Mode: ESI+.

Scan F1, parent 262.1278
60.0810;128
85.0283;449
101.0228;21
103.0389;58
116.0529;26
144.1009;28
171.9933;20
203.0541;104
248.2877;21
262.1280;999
CAR 4:1;O2, C11H19NO6, [M+H]+ (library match). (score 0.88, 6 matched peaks). RT = 3.8 min.
Peak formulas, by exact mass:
- 60.0810 C3H10N+
- 85.0283 C4H5O2+
- 101.0228 C4H5O3+
- 103.0389 C4H7O3+
- 144.1009 C7H14NO2+
- 203.0541 C8H11O6+ (C3H9N lost)
- 262.1280 C11H20NO6+ precursor

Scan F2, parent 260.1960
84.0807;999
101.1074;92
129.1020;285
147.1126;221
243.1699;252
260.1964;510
C12H25N3O3, seen as [M+H]+. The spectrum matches H-Lys-Leu-OH, CC(C)CC(NC(=O)C(N)CCCCN)C(=O)O (MSI level 2). The isomer Lysyl-Isoleucine (CCC(C)C(NC(=O)C(N)CCCCN)C(=O)O) fits about as well. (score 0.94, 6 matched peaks). RT = 4.6 min.
Peak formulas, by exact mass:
- 84.0807 C5H10N+
- 101.1074 C5H13N2+
- 129.1020 C6H13N2O+
- 147.1126 C6H15N2O2+
- 243.1699 C12H23N2O3+ (NH3 lost)
- 260.1964 C12H26N3O3+ precursor

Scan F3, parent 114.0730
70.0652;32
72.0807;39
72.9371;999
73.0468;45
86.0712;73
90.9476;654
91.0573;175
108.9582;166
No annotation. RT = 3.8 min

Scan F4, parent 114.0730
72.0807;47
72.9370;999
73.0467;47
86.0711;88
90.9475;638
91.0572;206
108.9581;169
Not annotated. RT = 4.1 min

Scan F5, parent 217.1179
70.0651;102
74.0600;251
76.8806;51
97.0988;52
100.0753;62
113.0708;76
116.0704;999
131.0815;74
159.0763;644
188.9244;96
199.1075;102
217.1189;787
Ion C9H17N2O4+, likely [M+H]+ of C9H16N2O4; structure open. (p = 0.78). RT = 3.8 min.
Peak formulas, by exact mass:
- 70.0651 C4H8N+
- 74.0600 C3H8NO+
- 100.0753 C5H10NO+
- 113.0708 C5H9N2O+
- 116.0704 C5H10NO2+
- 131.0815 C5H11N2O2+ (C4H6O2 lost)
- 159.0763 C6H11N2O3+ (C3H6O lost)
- 199.1075 C9H15N2O3+ (H2O lost)
- 217.1189 C9H17N2O4+ precursor

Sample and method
Species: Homo sapiens
Material: saliva
Method: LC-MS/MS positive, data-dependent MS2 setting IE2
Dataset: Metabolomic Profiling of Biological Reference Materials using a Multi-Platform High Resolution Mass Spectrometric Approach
